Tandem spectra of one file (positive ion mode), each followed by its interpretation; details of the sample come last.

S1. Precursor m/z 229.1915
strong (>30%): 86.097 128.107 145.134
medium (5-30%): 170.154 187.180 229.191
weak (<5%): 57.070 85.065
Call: Level 3: related to the [M+H]+ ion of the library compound, CCC(=O)NCCCCCNC(C)=O, with +C2H4 (+28.0313 Da). 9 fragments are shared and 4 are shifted. Likely C12H24N2O2, observed as [M+H]+. Treat the relationship as a lead only. Retention 2.4 min.
Peaks:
85.065 C5H9O+
86.097 C5H12N+
128.107 C7H14NO+
145.134 C7H17N2O+
170.154 C10H20NO+
187.180 C10H23N2O+
229.191 C12H25N2O2+ (precursor)

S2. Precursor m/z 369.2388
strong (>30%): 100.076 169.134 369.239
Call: Tentative composition C19H33N2O5+. Confidence 0.90. Retention 2.4 min.
Peaks:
100.076 C5H10NO+
169.134 C9H17N2O+
369.239 C19H33N2O5+ (precursor)

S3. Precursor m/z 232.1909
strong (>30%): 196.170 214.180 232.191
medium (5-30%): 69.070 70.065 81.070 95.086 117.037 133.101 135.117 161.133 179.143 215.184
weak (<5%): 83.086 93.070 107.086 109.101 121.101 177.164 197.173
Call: C12H26NO3+; most likely C12H25NO3 as [M+H]+. No structure assigned. Confidence 0.82. Retention 2.4 min.
Peaks:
69.070 C5H9+
70.065 C4H8N+
81.070 C6H9+
83.086 C6H11+
93.070 C7H9+
95.086 C7H11+
107.086 C8H11+
109.101 C8H13+
121.101 C9H13+
133.101 C10H13+
135.117 C10H15+
161.133 C12H17+
179.143 C12H19O+
196.170 C12H22NO+
214.180 C12H24NO2+
232.191 C12H26NO3+ (precursor)

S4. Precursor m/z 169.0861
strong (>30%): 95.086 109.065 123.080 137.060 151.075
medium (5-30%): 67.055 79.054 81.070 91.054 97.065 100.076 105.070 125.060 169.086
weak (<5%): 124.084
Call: The ion is C9H13O3+. Confidence 1.00. Retention 2.4 min.
Peaks:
67.055 C5H7+
79.054 C6H7+
81.070 C6H9+
91.054 C7H7+
95.086 C7H11+
97.065 C6H9O+
105.070 C8H9+
109.065 C7H9O+
123.080 C8H11O+
125.060 C7H9O2+
137.060 C8H9O2+
151.075 C9H11O2+
169.086 C9H13O3+ (precursor)
Chance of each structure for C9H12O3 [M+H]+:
9% 3-methyl-2-(3-oxobutyl)-2H-furan-5-one, CC(=O)CCC1OC(=O)C=C1C
4% Epoxyoxophorone, CC1(C)CC(=O)C2OC2(C)C1=O
3% 2-(3-oxobutyl)cyclopentane-1,3-dione, CC(=O)CCC1C(=O)CCC1=O
3% CC(=O)CCC1=C(C)COC1=O (in silico)
81% not listed

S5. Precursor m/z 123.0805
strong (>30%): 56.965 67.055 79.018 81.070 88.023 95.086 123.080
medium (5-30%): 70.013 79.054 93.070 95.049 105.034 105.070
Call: C8H11O+; most likely C8H10O as [M+H]+. No structure assigned. Confidence 0.95. Retention 2.4 min.
Peaks:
67.055 C5H7+
79.018 C5H3O+
79.054 C6H7+
81.070 C6H9+
93.070 C7H9+
95.049 C6H7O+
95.086 C7H11+
105.070 C8H9+
123.080 C8H11O+ (precursor)

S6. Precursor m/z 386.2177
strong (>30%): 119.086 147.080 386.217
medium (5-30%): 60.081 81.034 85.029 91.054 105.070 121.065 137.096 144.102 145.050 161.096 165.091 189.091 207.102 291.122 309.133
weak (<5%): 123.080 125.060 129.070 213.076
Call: C19H32NO7+; most likely C19H31NO7 as [M+H]+. No structure assigned. Confidence 0.91. Retention 2.4 min.
Peaks:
60.081 C3H10N+
81.034 C5H5O+
85.029 C4H5O2+
91.054 C7H7+
105.070 C8H9+
119.086 C9H11+
121.065 C8H9O+
123.080 C8H11O+
125.060 C7H9O2+
129.070 C10H9+
137.096 C9H13O+
144.102 C7H14NO2+
145.050 C6H9O4+
147.080 C10H11O+
161.096 C11H13O+
165.091 C10H13O2+
189.091 C12H13O2+
207.102 C12H15O3+
213.076 C10H13O5+
291.122 C16H19O5+
309.133 C16H21O6+
386.217 C19H32NO7+ (precursor)

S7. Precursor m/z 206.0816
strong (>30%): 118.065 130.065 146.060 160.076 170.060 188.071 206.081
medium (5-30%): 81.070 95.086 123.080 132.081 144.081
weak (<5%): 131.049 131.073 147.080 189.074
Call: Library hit: Indolelactic acid; C11H11NO3; [M+H]+; O=C(O)C(O)Cc1c[nH]c2ccccc12. Retention 2.4 min.
Peaks:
118.065 C8H8N+
130.065 C9H8N+ indolylmethyl (quinolinium)
132.081 C9H10N+
144.081 C10H10N+
146.060 C9H8NO+
160.076 C10H10NO+
170.060 C11H8NO+
188.071 C11H10NO2+
206.081 C11H12NO3+ (precursor)

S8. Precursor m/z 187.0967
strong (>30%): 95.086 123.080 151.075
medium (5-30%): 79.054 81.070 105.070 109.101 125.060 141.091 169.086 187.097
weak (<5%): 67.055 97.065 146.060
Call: Level 3: related to the [M+H]+ ion of Azelaic acid, O=C(O)CCCCCCCC(=O)O, with -H2 (-2.0157 Da). (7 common, 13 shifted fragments) Formula C9H14O4, [M+H]+. The scaffold is a hypothesis. Retention 2.4 min.
Peaks:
67.055 C5H7+
79.054 C6H7+
81.070 C6H9+
95.086 C7H11+
105.070 C8H9+
109.101 C8H13+
123.080 C8H11O+
141.091 C8H13O2+
151.075 C9H11O2+
169.086 C9H13O3+
187.097 C9H15O4+ (precursor)

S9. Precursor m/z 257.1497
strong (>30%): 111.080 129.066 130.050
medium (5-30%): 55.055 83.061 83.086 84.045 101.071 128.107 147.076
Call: C12H21N2O4+; most likely C12H20N2O4 as [M+H]+. No structure assigned. Confidence 0.74. Retention 2.4 min.
Peaks:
55.055 C4H7+
83.061 C4H7N2+
83.086 C6H11+
84.045 C4H6NO+
101.071 C4H9N2O+
111.080 C7H11O+
128.107 C7H14NO+
129.066 C5H9N2O2+
130.050 C5H8NO3+
147.076 C5H11N2O3+
Chance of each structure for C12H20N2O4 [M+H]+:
17% N(2)-[(2E)-3-methylhex-2-enoyl]-glutamine, CCCC(C)=CC(=O)NC(CCC(N)=O)C(=O)O
6% 5-amino-2-(hept-2-enoylamino)-5-oxopentanoic acid, CCCCC=CC(=O)NC(CCC(N)=O)C(=O)O (in silico)
77% not listed

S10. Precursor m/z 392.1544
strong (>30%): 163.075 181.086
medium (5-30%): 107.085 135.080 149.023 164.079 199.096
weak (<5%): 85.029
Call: C16H26NO10+; most likely C16H22O10 as [M+NH4]+. No structure assigned. Confidence 0.99. Retention 2.4 min.
Peaks:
85.029 C4H5O2+
107.085 C8H11+
135.080 C9H11O+
149.023 C8H5O3+
163.075 C10H11O2+
181.086 C10H13O3+
199.096 C10H15O4+
Chance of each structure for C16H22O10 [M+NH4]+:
13% CC(=CC1C(C(=O)OC2OC(C(=O)O)C(O)C(O)C2O)C1(C)C)C(=O)O
87% not listed

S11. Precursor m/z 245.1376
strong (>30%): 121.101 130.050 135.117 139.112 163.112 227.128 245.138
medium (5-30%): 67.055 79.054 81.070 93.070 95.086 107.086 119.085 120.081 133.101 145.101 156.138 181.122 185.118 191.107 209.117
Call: Formula C12H20O5 ([M+H]+), rings plus double bonds: 3. No structure assigned. Retention 2.4 min.
Peaks:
67.055 C5H7+
79.054 C6H7+
81.070 C6H9+
93.070 C7H9+
95.086 C7H11+
107.086 C8H11+
119.085 C9H11+
121.101 C9H13+
133.101 C10H13+
135.117 C10H15+
139.112 C9H15O+
145.101 C11H13+
163.112 C11H15O+
181.122 C11H17O2+
185.118 C10H17O3+
191.107 C12H15O2+
209.117 C12H17O3+
227.128 C12H19O4+
245.138 C12H21O5+ (precursor)

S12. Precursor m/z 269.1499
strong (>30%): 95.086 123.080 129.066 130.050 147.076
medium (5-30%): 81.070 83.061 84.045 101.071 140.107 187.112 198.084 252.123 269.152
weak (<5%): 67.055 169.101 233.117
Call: C13H21N2O4+; most likely C13H20N2O4 as [M+H]+. No structure assigned. Confidence 0.75. Retention 2.4 min.
Peaks:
67.055 C5H7+
81.070 C6H9+
83.061 C4H7N2+
84.045 C4H6NO+
95.086 C7H11+
101.071 C4H9N2O+
123.080 C8H11O+
129.066 C5H9N2O2+
130.050 C5H8NO3+
140.107 C8H14NO+
147.076 C5H11N2O3+
252.123 C13H18NO4+
269.152 C13H21N2O4+ (precursor)

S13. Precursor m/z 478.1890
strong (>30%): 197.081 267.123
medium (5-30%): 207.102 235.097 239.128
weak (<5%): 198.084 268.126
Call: C20H32NO12+; most likely C20H28O12 as [M+NH4]+. No structure assigned. Confidence 0.95. Retention 2.4 min.
Peaks:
197.081 C10H13O4+
207.102 C12H15O3+
235.097 C13H15O4+
239.128 C13H19O4+
267.123 C14H19O5+

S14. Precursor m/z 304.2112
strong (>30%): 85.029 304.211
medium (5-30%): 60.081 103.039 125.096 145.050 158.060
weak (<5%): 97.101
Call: Fragments are those of a acylcarnitine. Mass fits CAR 8:0;O, C15H29NO5, as [M+H]+. Retention 2.4 min.
Peaks:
60.081 C3H10N+
85.029 C4H5O2+
97.101 C7H13+
103.039 C4H7O3+
125.096 C8H13O+
145.050 C6H9O4+
304.211 C15H30NO5+ (precursor)

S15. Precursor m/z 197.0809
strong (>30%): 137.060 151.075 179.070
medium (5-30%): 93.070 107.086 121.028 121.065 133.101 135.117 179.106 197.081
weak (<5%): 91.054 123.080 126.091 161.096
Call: The ion is C10H13O4+. Confidence 1.00. Co-elutes with S13, which gives this ion as a fragment: possibly formed in the source. Retention 2.4 min.
Peaks:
91.054 C7H7+
93.070 C7H9+
107.086 C8H11+
121.028 C7H5O2+
121.065 C8H9O+
123.080 C8H11O+
137.060 C8H9O2+
151.075 C9H11O2+
179.070 C10H11O3+
197.081 C10H13O4+ (precursor)

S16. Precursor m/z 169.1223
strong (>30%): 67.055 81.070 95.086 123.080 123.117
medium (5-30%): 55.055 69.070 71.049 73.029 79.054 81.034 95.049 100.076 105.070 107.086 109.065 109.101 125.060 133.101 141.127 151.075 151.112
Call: The ion is C10H17O2+. Confidence 1.00. Retention 2.5 min.
Peaks:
55.055 C4H7+
67.055 C5H7+
69.070 C5H9+
71.049 C4H7O+
73.029 C3H5O2+
79.054 C6H7+
81.034 C5H5O+
81.070 C6H9+
95.049 C6H7O+
95.086 C7H11+
105.070 C8H9+
107.086 C8H11+
109.065 C7H9O+
109.101 C8H13+
123.080 C8H11O+
123.117 C9H15+
125.060 C7H9O2+
133.101 C10H13+
141.127 C9H17O+
151.112 C10H15O+

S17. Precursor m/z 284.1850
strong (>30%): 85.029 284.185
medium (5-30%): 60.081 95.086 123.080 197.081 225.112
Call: Fragments are those of a acylcarnitine. Mass fits CAR 8:2, C15H25NO4, as [M+H]+. Retention 2.5 min.
Peaks:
60.081 C3H10N+
85.029 C4H5O2+
95.086 C7H11+
123.080 C8H11O+
197.081 C10H13O4+
225.112 C12H17O4+
284.185 C15H26NO4+ (precursor)

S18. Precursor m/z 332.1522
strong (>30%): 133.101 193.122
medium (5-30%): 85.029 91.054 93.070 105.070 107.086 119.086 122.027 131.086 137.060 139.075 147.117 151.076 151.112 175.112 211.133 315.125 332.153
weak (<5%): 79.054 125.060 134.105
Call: The ion is C15H26NO5S+. Confidence 0.99. Retention 2.5 min.
Peaks:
79.054 C6H7+
85.029 C4H5O2+
91.054 C7H7+
93.070 C7H9+
105.070 C8H9+
107.086 C8H11+
119.086 C9H11+
122.027 C3H8NO2S+
125.060 C7H9O2+
131.086 C10H11+
133.101 C10H13+
137.060 C8H9O2+
139.075 C8H11O2+
147.117 C11H15+
151.076 C9H11O2+
151.112 C10H15O+
175.112 C12H15O+
193.122 C12H17O2+
211.133 C12H19O3+
315.125 C15H23O5S+
332.153 C15H26NO5S+ (precursor)

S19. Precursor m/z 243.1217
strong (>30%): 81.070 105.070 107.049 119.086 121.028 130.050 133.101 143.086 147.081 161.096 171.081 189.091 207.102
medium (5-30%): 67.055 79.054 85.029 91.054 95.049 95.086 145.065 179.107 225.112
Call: C12H19O5+; most likely C12H18O5 as [M+H]+. No structure assigned. Confidence 0.96. Retention 2.5 min.
Peaks:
67.055 C5H7+
79.054 C6H7+
81.070 C6H9+
85.029 C4H5O2+
91.054 C7H7+
95.049 C6H7O+
95.086 C7H11+
105.070 C8H9+
107.049 C7H7O+
119.086 C9H11+
121.028 C7H5O2+
133.101 C10H13+
143.086 C11H11+
145.065 C10H9O+
147.081 C10H11O+
161.096 C11H13O+
171.081 C12H11O+
179.107 C11H15O2+
189.091 C12H13O2+
207.102 C12H15O3+
225.112 C12H17O4+

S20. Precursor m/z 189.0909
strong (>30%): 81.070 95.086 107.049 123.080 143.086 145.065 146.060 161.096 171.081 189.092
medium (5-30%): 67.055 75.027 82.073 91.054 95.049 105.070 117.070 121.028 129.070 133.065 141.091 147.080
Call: The ion is best explained as C12H13O2+. Co-elutes with S19, which gives this ion as a fragment: possibly formed in the source. Retention 2.5 min.
Peaks:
67.055 C5H7+
81.070 C6H9+
91.054 C7H7+
95.049 C6H7O+
105.070 C8H9+
107.049 C7H7O+
117.070 C9H9+
121.028 C7H5O2+
123.080 C8H11O+
129.070 C10H9+
133.065 C9H9O+
143.086 C11H11+
145.065 C10H9O+
147.080 C10H11O+
161.096 C11H13O+
171.081 C12H11O+
189.092 C12H13O2+ (precursor)

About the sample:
Sample origin: Homo sapiens
Instrument: Q Exactive
Method: C18 positive ESI, Q Exactive
Material: urine
Extract: methanol
Clinical group: healthy
Dataset: Amerindians UrbanizationGradient
Keywords: feces, urine, skin, urban
MassIVE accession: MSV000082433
